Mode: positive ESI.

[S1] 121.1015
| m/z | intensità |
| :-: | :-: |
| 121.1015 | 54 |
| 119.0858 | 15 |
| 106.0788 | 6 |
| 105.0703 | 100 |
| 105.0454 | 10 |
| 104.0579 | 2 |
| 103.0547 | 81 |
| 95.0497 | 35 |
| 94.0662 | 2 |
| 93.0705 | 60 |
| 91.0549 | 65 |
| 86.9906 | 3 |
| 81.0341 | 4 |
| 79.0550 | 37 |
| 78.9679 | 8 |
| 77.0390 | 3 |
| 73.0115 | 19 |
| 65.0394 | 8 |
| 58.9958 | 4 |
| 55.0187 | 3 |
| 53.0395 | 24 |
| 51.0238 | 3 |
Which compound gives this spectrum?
The ion is C9H13+. (p = 0.96). CE 27.5.
Peak assignments: m/z 121.1015 C9H13+ (precursor); m/z 105.0703 C8H9+ loss of CH4; m/z 93.0705 C7H9+ loss of C2H4; m/z 91.0549 C7H7+ loss of C2H6; m/z 79.0550 C6H7+ loss of C3H6; m/z 65.0394 C5H5+ loss of C4H8; m/z 53.0395 C4H5+ loss of C5H8

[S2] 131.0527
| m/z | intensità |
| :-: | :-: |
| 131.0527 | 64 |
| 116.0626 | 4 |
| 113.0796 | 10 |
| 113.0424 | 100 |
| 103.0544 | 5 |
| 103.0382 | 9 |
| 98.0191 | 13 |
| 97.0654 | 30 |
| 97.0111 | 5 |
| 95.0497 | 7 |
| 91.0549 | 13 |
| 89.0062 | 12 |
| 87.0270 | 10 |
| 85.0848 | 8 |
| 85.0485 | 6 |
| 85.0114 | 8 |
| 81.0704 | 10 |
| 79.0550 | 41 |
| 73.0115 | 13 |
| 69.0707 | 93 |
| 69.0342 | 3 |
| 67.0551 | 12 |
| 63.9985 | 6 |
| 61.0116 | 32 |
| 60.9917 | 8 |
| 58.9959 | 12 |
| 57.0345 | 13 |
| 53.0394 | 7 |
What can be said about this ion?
Ion C6H11OS+, likely [M+H]+ of C6H10OS; structure open. (p = 0.91). CE 27.5.
Peak assignments: m/z 131.0527 C6H11OS+ (precursor); m/z 113.0424 C6H9S+ loss of H2O; m/z 97.0654 C6H9O+ loss of H2S; m/z 97.0111 C5H5S+ loss of CH6O; m/z 95.0497 C6H7O+ loss of H4S; m/z 89.0062 C3H5OS+ loss of C3H6; m/z 87.0270 C4H7S+ loss of C2H4O; m/z 85.0114 C4H5S+ loss of C2H6O; m/z 81.0704 C6H9+ loss of H2OS; m/z 79.0550 C6H7+ loss of H4OS; m/z 73.0115 C3H5S+ loss of C3H6O; m/z 69.0707 C5H9+ loss of CH2OS; m/z 67.0551 C5H7+ loss of CH4OS; m/z 61.0116 C2H5S+ loss of C4H6O; m/z 58.9959 C2H3S+ loss of C4H8O; m/z 57.0345 C3H5O+ loss of C3H6S; m/z 53.0394 C4H5+ loss of C2H6OS

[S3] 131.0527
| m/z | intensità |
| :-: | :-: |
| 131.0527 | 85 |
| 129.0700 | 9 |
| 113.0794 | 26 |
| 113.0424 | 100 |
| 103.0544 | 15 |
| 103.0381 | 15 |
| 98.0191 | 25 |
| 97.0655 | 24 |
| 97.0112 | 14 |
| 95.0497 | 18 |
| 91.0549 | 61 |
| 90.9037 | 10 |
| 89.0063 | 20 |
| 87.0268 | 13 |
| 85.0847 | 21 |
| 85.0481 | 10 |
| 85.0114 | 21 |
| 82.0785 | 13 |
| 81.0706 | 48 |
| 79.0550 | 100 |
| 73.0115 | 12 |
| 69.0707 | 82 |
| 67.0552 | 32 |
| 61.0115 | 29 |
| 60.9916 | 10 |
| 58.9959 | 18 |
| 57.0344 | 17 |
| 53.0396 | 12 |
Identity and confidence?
Ion C6H11OS+, likely [M+H]+ of C6H10OS; structure open. (p = 0.91). CE 27.5.
Peak assignments: m/z 131.0527 C6H11OS+ (precursor); m/z 113.0424 C6H9S+ loss of H2O; m/z 97.0655 C6H9O+ loss of H2S; m/z 97.0112 C5H5S+ loss of CH6O; m/z 95.0497 C6H7O+ loss of H4S; m/z 89.0063 C3H5OS+ loss of C3H6; m/z 87.0268 C4H7S+ loss of C2H4O; m/z 85.0114 C4H5S+ loss of C2H6O; m/z 81.0706 C6H9+ loss of H2OS; m/z 79.0550 C6H7+ loss of H4OS; m/z 73.0115 C3H5S+ loss of C3H6O; m/z 69.0707 C5H9+ loss of CH2OS; m/z 67.0552 C5H7+ loss of CH4OS; m/z 61.0115 C2H5S+ loss of C4H6O; m/z 58.9959 C2H3S+ loss of C4H8O; m/z 57.0344 C3H5O+ loss of C3H6S; m/z 53.0396 C4H5+ loss of C2H6OS

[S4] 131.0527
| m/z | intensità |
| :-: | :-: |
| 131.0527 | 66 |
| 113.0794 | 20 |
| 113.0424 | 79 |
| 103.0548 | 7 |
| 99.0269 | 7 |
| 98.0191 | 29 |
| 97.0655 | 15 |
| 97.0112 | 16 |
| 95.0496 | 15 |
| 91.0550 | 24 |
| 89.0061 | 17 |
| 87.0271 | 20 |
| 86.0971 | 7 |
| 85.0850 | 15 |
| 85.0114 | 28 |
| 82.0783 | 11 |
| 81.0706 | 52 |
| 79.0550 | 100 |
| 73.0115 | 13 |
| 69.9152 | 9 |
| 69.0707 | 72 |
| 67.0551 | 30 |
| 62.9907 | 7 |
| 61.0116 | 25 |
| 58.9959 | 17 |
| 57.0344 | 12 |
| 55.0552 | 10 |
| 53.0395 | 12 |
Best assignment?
Ion C6H11OS+, likely [M+H]+ of C6H10OS; structure open. (p = 0.91). CE 27.5.
Peak assignments: m/z 131.0527 C6H11OS+ (precursor); m/z 113.0424 C6H9S+ loss of H2O; m/z 99.0269 C5H7S+ loss of CH4O; m/z 97.0655 C6H9O+ loss of H2S; m/z 97.0112 C5H5S+ loss of CH6O; m/z 95.0496 C6H7O+ loss of H4S; m/z 89.0061 C3H5OS+ loss of C3H6; m/z 87.0271 C4H7S+ loss of C2H4O; m/z 85.0114 C4H5S+ loss of C2H6O; m/z 81.0706 C6H9+ loss of H2OS; m/z 79.0550 C6H7+ loss of H4OS; m/z 73.0115 C3H5S+ loss of C3H6O; m/z 69.0707 C5H9+ loss of CH2OS; m/z 67.0551 C5H7+ loss of CH4OS; m/z 62.9907 CH3OS+ loss of C5H8; m/z 61.0116 C2H5S+ loss of C4H6O; m/z 58.9959 C2H3S+ loss of C4H8O; m/z 57.0344 C3H5O+ loss of C3H6S; m/z 55.0552 C4H7+ loss of C2H4OS; m/z 53.0395 C4H5+ loss of C2H6OS

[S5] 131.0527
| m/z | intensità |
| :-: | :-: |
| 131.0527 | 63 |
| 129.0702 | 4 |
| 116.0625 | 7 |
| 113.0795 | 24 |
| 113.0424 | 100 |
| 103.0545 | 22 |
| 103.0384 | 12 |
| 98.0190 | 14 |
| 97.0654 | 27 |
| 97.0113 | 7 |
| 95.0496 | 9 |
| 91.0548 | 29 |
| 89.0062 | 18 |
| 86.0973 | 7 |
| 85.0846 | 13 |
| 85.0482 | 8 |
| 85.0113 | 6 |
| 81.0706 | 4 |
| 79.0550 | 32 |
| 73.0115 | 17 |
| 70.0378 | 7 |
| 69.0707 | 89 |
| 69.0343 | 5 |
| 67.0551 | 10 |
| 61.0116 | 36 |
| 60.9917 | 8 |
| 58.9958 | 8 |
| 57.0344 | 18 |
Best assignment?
Ion C6H11OS+, likely [M+H]+ of C6H10OS; structure open. (p = 0.91). CE 27.5.
Peak assignments: m/z 131.0527 C6H11OS+ (precursor); m/z 113.0424 C6H9S+ loss of H2O; m/z 97.0654 C6H9O+ loss of H2S; m/z 97.0113 C5H5S+ loss of CH6O; m/z 95.0496 C6H7O+ loss of H4S; m/z 89.0062 C3H5OS+ loss of C3H6; m/z 85.0113 C4H5S+ loss of C2H6O; m/z 79.0550 C6H7+ loss of H4OS; m/z 73.0115 C3H5S+ loss of C3H6O; m/z 69.0707 C5H9+ loss of CH2OS; m/z 69.0343 C4H5O+ loss of C2H6S; m/z 67.0551 C5H7+ loss of CH4OS; m/z 61.0116 C2H5S+ loss of C4H6O; m/z 58.9958 C2H3S+ loss of C4H8O; m/z 57.0344 C3H5O+ loss of C3H6S

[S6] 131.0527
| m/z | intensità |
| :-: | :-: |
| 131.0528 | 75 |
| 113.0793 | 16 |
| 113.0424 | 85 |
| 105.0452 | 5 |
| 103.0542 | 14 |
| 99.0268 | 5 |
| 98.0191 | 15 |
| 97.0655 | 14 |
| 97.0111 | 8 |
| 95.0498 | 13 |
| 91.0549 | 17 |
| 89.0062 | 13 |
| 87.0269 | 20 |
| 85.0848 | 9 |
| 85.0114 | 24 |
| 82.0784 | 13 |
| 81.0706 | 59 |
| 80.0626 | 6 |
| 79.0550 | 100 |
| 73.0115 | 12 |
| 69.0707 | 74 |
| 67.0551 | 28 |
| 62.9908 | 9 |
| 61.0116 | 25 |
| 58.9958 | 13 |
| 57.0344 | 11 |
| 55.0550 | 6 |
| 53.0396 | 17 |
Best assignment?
Ion C6H11OS+, likely [M+H]+ of C6H10OS; structure open. (p = 0.90). CE 27.5.
Peak assignments: m/z 131.0528 C6H11OS+ (precursor); m/z 113.0424 C6H9S+ loss of H2O; m/z 99.0268 C5H7S+ loss of CH4O; m/z 97.0655 C6H9O+ loss of H2S; m/z 97.0111 C5H5S+ loss of CH6O; m/z 95.0498 C6H7O+ loss of H4S; m/z 89.0062 C3H5OS+ loss of C3H6; m/z 87.0269 C4H7S+ loss of C2H4O; m/z 85.0114 C4H5S+ loss of C2H6O; m/z 81.0706 C6H9+ loss of H2OS; m/z 79.0550 C6H7+ loss of H4OS; m/z 73.0115 C3H5S+ loss of C3H6O; m/z 69.0707 C5H9+ loss of CH2OS; m/z 67.0551 C5H7+ loss of CH4OS; m/z 62.9908 CH3OS+ loss of C5H8; m/z 61.0116 C2H5S+ loss of C4H6O; m/z 58.9958 C2H3S+ loss of C4H8O; m/z 57.0344 C3H5O+ loss of C3H6S; m/z 55.0550 C4H7+ loss of C2H4OS; m/z 53.0396 C4H5+ loss of C2H6OS

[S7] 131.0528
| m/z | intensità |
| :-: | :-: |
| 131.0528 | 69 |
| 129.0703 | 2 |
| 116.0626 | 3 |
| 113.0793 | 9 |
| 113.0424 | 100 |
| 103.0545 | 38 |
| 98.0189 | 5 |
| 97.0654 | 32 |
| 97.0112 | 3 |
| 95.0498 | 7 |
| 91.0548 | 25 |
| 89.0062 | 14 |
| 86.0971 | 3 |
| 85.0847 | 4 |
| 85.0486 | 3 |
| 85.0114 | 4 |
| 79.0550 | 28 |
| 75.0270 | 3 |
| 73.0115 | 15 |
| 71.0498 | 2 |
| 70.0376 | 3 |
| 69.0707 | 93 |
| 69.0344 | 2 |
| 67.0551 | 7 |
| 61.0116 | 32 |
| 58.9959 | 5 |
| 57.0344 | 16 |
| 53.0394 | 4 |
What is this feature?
Ion C6H11OS+, likely [M+H]+ of C6H10OS; structure open. (p = 0.91). CE 27.5.
Peak assignments: m/z 131.0528 C6H11OS+ (precursor); m/z 113.0424 C6H9S+ loss of H2O; m/z 97.0654 C6H9O+ loss of H2S; m/z 95.0498 C6H7O+ loss of H4S; m/z 89.0062 C3H5OS+ loss of C3H6; m/z 79.0550 C6H7+ loss of H4OS; m/z 73.0115 C3H5S+ loss of C3H6O; m/z 69.0707 C5H9+ loss of CH2OS; m/z 67.0551 C5H7+ loss of CH4OS; m/z 61.0116 C2H5S+ loss of C4H6O; m/z 58.9959 C2H3S+ loss of C4H8O; m/z 57.0344 C3H5O+ loss of C3H6S; m/z 53.0394 C4H5+ loss of C2H6OS

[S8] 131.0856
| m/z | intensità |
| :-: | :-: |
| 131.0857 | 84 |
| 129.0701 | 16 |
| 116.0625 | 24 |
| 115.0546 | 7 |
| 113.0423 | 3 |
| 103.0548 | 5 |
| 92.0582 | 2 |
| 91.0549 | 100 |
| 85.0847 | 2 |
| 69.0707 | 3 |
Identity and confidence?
The ion is C10H11+. Class: Benzene and substituted derivatives. (p = 1.00). CE 27.5.
Peak assignments: m/z 131.0857 C10H11+ (precursor); m/z 116.0625 C9H8+•; m/z 115.0546 C9H7+ loss of CH4; m/z 103.0548 C8H7+ loss of C2H4; m/z 91.0549 C7H7+ loss of C3H4

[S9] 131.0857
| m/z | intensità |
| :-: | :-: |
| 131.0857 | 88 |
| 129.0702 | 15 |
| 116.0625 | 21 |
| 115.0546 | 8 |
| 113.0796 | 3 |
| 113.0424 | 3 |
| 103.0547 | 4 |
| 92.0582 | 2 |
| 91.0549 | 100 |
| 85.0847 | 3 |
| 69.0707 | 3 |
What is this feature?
The ion is C10H11+. Class: Benzene and substituted derivatives. (p = 1.00). CE 27.5.
Peak assignments: m/z 131.0857 C10H11+ (precursor); m/z 116.0625 C9H8+•; m/z 115.0546 C9H7+ loss of CH4; m/z 103.0547 C8H7+ loss of C2H4; m/z 91.0549 C7H7+ loss of C3H4

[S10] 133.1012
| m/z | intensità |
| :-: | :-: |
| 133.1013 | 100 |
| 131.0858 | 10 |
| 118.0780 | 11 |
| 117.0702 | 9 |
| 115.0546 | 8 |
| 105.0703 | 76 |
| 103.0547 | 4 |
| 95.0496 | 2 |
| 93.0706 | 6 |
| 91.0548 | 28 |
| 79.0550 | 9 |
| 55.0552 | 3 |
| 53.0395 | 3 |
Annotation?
The ion is C10H13+. (p = 1.00). CE 27.5.
Peak assignments: m/z 133.1013 C10H13+ (precursor); m/z 118.0780 C9H10+•; m/z 117.0702 C9H9+ loss of CH4; m/z 105.0703 C8H9+ loss of C2H4; m/z 103.0547 C8H7+ loss of C2H6; m/z 93.0706 C7H9+ loss of C3H4; m/z 91.0548 C7H7+ loss of C3H6; m/z 79.0550 C6H7+ loss of C4H6

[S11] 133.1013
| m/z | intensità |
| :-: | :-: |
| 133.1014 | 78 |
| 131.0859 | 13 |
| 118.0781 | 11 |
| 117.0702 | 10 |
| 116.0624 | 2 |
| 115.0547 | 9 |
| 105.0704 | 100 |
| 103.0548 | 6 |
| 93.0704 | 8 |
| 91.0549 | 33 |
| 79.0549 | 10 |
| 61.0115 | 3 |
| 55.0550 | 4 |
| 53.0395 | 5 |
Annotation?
The ion is C10H13+. (p = 1.00). CE 27.5.
Peak assignments: m/z 133.1014 C10H13+ (precursor); m/z 118.0781 C9H10+•; m/z 117.0702 C9H9+ loss of CH4; m/z 105.0704 C8H9+ loss of C2H4; m/z 103.0548 C8H7+ loss of C2H6; m/z 93.0704 C7H9+ loss of C3H4; m/z 91.0549 C7H7+ loss of C3H6; m/z 79.0549 C6H7+ loss of C4H6; m/z 53.0395 C4H5+ loss of C6H8

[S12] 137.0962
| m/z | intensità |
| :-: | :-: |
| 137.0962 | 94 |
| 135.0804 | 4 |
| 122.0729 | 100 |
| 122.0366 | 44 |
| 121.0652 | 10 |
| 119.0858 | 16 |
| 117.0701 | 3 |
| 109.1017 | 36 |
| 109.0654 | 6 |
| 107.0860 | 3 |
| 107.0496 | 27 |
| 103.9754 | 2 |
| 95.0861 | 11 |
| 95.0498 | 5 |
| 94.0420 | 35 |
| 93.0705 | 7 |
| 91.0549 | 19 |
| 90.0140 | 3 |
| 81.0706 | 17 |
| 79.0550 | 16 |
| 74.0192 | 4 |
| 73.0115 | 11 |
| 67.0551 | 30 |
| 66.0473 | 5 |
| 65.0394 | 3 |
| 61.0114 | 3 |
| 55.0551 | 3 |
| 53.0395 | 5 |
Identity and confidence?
Ion C9H13O+, likely [M+H]+ of C9H12O; structure open. (p = 0.97). CE 27.5.
Peak assignments: m/z 137.0962 C9H13O+ (precursor); m/z 122.0729 C8H10O+•; m/z 121.0652 C8H9O+ loss of CH4; m/z 119.0858 C9H11+ loss of H2O; m/z 109.1017 C8H13+ loss of CO; m/z 109.0654 C7H9O+ loss of C2H4; m/z 107.0496 C7H7O+ loss of C2H6; m/z 95.0861 C7H11+ loss of C2H2O; m/z 95.0498 C6H7O+ loss of C3H6; m/z 94.0420 C6H6O+•; m/z 93.0705 C7H9+ loss of C2H4O; m/z 91.0549 C7H7+ loss of C2H6O; m/z 81.0706 C6H9+ loss of C3H4O; m/z 79.0550 C6H7+ loss of C3H6O; m/z 67.0551 C5H7+ loss of C4H6O; m/z 53.0395 C4H5+ loss of C5H8O
Ranked candidates for C9H12O [M+H]+: Mesitol, Cc1cc(C)c(O)c(C)c1, p=0.40; 2,4,4-trimethylcyclohexa-2,5-dien-1-one, CC1=CC(C)(C)C=CC1=O, p=0.20; 2,3,6-Trimethylphenol, Cc1ccc(C)c(O)c1C, p=0.06; 3,4,5-trimethylphenol, Cc1cc(O)cc(C)c1C, p=0.05; 2,3,5-trimethylphenol, Cc1cc(C)c(C)c(O)c1, p=0.04; none of these, p=0.25

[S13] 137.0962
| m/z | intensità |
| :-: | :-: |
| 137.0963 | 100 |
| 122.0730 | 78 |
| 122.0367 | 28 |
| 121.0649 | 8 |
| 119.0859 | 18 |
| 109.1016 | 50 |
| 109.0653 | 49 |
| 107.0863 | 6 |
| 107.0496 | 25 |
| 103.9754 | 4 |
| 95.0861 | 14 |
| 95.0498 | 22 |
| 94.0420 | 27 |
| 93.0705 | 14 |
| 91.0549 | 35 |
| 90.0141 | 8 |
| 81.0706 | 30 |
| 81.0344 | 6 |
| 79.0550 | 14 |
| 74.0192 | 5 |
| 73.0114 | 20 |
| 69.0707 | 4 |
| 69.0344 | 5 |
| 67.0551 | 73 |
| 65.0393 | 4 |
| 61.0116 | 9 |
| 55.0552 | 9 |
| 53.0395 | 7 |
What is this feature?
Ion C9H13O+, likely [M+H]+ of C9H12O; structure open. (p = 0.95). CE 27.5.
Peak assignments: m/z 137.0963 C9H13O+ (precursor); m/z 122.0730 C8H10O+•; m/z 121.0649 C8H9O+ loss of CH4; m/z 119.0859 C9H11+ loss of H2O; m/z 109.1016 C8H13+ loss of CO; m/z 109.0653 C7H9O+ loss of C2H4; m/z 107.0863 C8H11+ loss of CH2O; m/z 107.0496 C7H7O+ loss of C2H6; m/z 95.0861 C7H11+ loss of C2H2O; m/z 95.0498 C6H7O+ loss of C3H6; m/z 94.0420 C6H6O+•; m/z 93.0705 C7H9+ loss of C2H4O; m/z 91.0549 C7H7+ loss of C2H6O; m/z 81.0706 C6H9+ loss of C3H4O; m/z 81.0344 C5H5O+ loss of C4H8; m/z 79.0550 C6H7+ loss of C3H6O; m/z 69.0707 C5H9+ loss of C4H4O; m/z 69.0344 C4H5O+ loss of C5H8; m/z 67.0551 C5H7+ loss of C4H6O; m/z 65.0393 C5H5+ loss of C4H8O; m/z 55.0552 C4H7+ loss of C5H6O; m/z 53.0395 C4H5+ loss of C5H8O
Ranked candidates for C9H12O [M+H]+: Mesitol, Cc1cc(C)c(O)c(C)c1, p=0.40; 2,4,4-trimethylcyclohexa-2,5-dien-1-one, CC1=CC(C)(C)C=CC1=O, p=0.20; 2,3,6-Trimethylphenol, Cc1ccc(C)c(O)c1C, p=0.06; 3,4,5-trimethylphenol, Cc1cc(O)cc(C)c1C, p=0.05; 2,3,5-trimethylphenol, Cc1cc(C)c(C)c(O)c1, p=0.04; none of these, p=0.25

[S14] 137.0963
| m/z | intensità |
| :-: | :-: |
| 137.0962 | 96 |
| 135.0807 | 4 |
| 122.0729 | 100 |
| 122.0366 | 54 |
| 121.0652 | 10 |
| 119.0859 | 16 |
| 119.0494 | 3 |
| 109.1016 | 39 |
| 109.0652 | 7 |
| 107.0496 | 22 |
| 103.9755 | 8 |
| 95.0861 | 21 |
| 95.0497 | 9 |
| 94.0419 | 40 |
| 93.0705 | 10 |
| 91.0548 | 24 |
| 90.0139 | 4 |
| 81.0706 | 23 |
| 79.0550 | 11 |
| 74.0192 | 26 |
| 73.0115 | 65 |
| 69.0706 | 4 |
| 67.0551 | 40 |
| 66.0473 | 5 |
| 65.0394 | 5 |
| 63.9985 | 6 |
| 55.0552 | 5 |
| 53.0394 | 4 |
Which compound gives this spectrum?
Ion C9H13O+, likely [M+H]+ of C9H12O; structure open. (p = 0.95). CE 27.5.
Peak assignments: m/z 137.0962 C9H13O+ (precursor); m/z 122.0729 C8H10O+•; m/z 121.0652 C8H9O+ loss of CH4; m/z 119.0859 C9H11+ loss of H2O; m/z 109.1016 C8H13+ loss of CO; m/z 109.0652 C7H9O+ loss of C2H4; m/z 107.0496 C7H7O+ loss of C2H6; m/z 95.0861 C7H11+ loss of C2H2O; m/z 95.0497 C6H7O+ loss of C3H6; m/z 94.0419 C6H6O+•; m/z 93.0705 C7H9+ loss of C2H4O; m/z 91.0548 C7H7+ loss of C2H6O; m/z 81.0706 C6H9+ loss of C3H4O; m/z 79.0550 C6H7+ loss of C3H6O; m/z 67.0551 C5H7+ loss of C4H6O; m/z 65.0394 C5H5+ loss of C4H8O; m/z 55.0552 C4H7+ loss of C5H6O; m/z 53.0394 C4H5+ loss of C5H8O
Ranked candidates for C9H12O [M+H]+: Mesitol, Cc1cc(C)c(O)c(C)c1, p=0.40; 2,4,4-trimethylcyclohexa-2,5-dien-1-one, CC1=CC(C)(C)C=CC1=O, p=0.20; 2,3,6-Trimethylphenol, Cc1ccc(C)c(O)c1C, p=0.06; 3,4,5-trimethylphenol, Cc1cc(O)cc(C)c1C, p=0.05; 2,3,5-trimethylphenol, Cc1cc(C)c(C)c(O)c1, p=0.04; none of these, p=0.25

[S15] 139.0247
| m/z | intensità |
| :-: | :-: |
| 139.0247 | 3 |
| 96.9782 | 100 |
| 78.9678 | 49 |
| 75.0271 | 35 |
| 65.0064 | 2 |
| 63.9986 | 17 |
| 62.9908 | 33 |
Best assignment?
Ion C4H11OS2+, likely [M+H]+ of C4H10OS2; structure open. (p = 0.95). CE 27.5.
Peak assignments: m/z 139.0247 C4H11OS2+ (precursor); m/z 96.9782 CH5OS2+ loss of C3H6; m/z 78.9678 CH3S2+ loss of C3H8O; m/z 75.0271 C3H7S+ loss of CH4OS; m/z 62.9908 CH3OS+ loss of C3H8S
Ranked candidates for C4H10OS2 [M+H]+: 2-methylsulfinylsulfanylpropane, CC(C)SS(C)=O, p=0.32; CCCS[S+](C)[O-], p=0.16; CCC[S+]([O-])SC, p=0.03; none of these, p=0.49

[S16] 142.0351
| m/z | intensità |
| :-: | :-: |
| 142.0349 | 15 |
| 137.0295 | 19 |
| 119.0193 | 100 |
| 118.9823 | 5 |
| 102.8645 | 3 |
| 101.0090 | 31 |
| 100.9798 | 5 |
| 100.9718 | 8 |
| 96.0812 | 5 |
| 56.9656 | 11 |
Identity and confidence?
Unknown. CE 27.5.

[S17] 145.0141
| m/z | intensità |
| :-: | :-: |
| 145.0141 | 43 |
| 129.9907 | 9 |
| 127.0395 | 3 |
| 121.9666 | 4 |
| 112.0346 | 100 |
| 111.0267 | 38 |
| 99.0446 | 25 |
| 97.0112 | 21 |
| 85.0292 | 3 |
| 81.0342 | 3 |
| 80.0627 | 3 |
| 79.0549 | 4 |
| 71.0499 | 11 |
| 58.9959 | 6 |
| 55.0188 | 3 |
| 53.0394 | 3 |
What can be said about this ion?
Ion C6H9S2+, likely [M+H]+ of C6H8S2; structure open. (p = 0.95). CE 27.5.
Peak assignments: m/z 145.0141 C6H9S2+ (precursor); m/z 111.0267 C6H7S+ loss of H2S; m/z 97.0112 C5H5S+ loss of CH4S; m/z 58.9959 C2H3S+ loss of C4H6S

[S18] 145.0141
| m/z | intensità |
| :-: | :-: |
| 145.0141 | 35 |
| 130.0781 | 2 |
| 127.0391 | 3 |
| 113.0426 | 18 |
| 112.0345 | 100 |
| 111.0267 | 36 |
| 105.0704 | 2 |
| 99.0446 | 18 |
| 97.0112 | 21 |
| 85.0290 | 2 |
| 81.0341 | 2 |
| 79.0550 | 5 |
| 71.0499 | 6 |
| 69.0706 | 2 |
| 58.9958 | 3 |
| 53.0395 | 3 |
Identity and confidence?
Ion C6H9S2+, likely [M+H]+ of C6H8S2; structure open. (p = 0.95). CE 27.5.
Peak assignments: m/z 145.0141 C6H9S2+ (precursor); m/z 113.0426 C6H9S+ loss of S; m/z 111.0267 C6H7S+ loss of H2S; m/z 97.0112 C5H5S+ loss of CH4S; m/z 79.0550 C6H7+ loss of H2S2

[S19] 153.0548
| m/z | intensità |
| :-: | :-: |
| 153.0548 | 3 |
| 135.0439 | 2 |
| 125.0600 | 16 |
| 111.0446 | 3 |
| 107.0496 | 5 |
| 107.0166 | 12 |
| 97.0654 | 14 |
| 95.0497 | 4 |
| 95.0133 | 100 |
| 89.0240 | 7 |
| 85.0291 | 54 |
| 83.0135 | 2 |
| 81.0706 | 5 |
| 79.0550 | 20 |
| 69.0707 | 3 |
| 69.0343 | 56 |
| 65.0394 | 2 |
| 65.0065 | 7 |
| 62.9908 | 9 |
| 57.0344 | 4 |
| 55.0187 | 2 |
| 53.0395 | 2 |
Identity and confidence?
The ion is C8H9O3+. (p = 1.00). CE 27.5.
Peak assignments: m/z 153.0548 C8H9O3+ (precursor); m/z 125.0600 C7H9O2+ loss of CO; m/z 107.0496 C7H7O+ loss of CH2O2; m/z 97.0654 C6H9O+ loss of C2O2; m/z 95.0133 C5H3O2+ loss of C3H6O; m/z 89.0240 C3H5O3+ loss of C5H4; m/z 85.0291 C4H5O2+ loss of C4H4O; m/z 81.0706 C6H9+ loss of C2O3; m/z 79.0550 C6H7+ loss of C2H2O3; m/z 69.0343 C4H5O+ loss of C4H4O2

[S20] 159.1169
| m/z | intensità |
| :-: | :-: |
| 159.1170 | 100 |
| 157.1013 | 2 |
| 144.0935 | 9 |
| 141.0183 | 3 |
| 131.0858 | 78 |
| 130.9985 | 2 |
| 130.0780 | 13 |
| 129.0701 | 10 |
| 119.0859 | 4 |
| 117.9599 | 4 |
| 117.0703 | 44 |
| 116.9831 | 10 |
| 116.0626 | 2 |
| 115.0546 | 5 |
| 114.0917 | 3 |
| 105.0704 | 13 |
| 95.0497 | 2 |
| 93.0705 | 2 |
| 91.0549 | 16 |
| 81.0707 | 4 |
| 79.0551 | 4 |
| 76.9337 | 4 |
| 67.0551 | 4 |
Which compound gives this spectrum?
The ion is C12H15+. (p = 1.00). CE 27.5.
Peak assignments: m/z 159.1170 C12H15+ (precursor); m/z 144.0935 C11H12+•; m/z 131.0858 C10H11+ loss of C2H4; m/z 130.0780 C10H10+•; m/z 129.0701 C10H9+ loss of C2H6; m/z 119.0859 C9H11+ loss of C3H4; m/z 117.0703 C9H9+ loss of C3H6; m/z 115.0546 C9H7+ loss of C3H8; m/z 105.0704 C8H9+ loss of C4H6; m/z 91.0549 C7H7+ loss of C5H8; m/z 81.0707 C6H9+ loss of C6H6; m/z 79.0551 C6H7+ loss of C6H8; m/z 67.0551 C5H7+ loss of C7H8

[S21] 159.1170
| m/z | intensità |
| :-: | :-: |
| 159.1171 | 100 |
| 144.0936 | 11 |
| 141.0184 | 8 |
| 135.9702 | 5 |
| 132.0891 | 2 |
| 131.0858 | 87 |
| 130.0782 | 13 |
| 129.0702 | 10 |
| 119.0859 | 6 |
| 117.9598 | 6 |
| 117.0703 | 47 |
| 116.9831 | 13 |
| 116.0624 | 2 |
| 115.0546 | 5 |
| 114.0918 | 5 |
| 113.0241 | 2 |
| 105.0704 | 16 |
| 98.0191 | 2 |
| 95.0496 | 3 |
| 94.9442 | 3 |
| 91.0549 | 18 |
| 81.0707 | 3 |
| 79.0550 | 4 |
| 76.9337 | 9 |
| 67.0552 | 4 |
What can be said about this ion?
The ion is C12H15+. (p = 1.00). CE 27.5.
Peak assignments: m/z 159.1171 C12H15+ (precursor); m/z 144.0936 C11H12+•; m/z 131.0858 C10H11+ loss of C2H4; m/z 130.0782 C10H10+•; m/z 129.0702 C10H9+ loss of C2H6; m/z 119.0859 C9H11+ loss of C3H4; m/z 117.0703 C9H9+ loss of C3H6; m/z 115.0546 C9H7+ loss of C3H8; m/z 105.0704 C8H9+ loss of C4H6; m/z 91.0549 C7H7+ loss of C5H8; m/z 79.0550 C6H7+ loss of C6H8; m/z 67.0552 C5H7+ loss of C7H8

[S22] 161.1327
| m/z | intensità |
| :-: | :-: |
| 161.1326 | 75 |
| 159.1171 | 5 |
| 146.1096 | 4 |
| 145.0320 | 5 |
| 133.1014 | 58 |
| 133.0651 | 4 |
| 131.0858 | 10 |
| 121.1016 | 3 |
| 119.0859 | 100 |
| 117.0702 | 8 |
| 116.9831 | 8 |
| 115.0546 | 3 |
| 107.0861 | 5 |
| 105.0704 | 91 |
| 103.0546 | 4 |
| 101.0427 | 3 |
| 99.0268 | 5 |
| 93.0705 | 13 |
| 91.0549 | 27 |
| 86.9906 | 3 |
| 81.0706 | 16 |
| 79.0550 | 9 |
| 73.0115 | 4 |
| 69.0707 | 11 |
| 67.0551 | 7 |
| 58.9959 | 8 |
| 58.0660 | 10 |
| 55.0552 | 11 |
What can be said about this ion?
The ion is C12H17+. (p = 0.99). CE 27.5.
Peak assignments: m/z 161.1326 C12H17+ (precursor); m/z 133.1014 C10H13+ loss of C2H4; m/z 131.0858 C10H11+ loss of C2H6; m/z 119.0859 C9H11+ loss of C3H6; m/z 117.0702 C9H9+ loss of C3H8; m/z 107.0861 C8H11+ loss of C4H6; m/z 105.0704 C8H9+ loss of C4H8; m/z 93.0705 C7H9+ loss of C5H8; m/z 91.0549 C7H7+ loss of C5H10; m/z 81.0706 C6H9+ loss of C6H8; m/z 79.0550 C6H7+ loss of C6H10; m/z 69.0707 C5H9+ loss of C7H8; m/z 67.0551 C5H7+ loss of C7H10; m/z 55.0552 C4H7+ loss of C8H10

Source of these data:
Species named by the depositors: Allium macrostemon
Mass spectrometer: Q Exactive
Title: Reference metabolome of Allium macrostemon, several tissues, redundant spectra removed
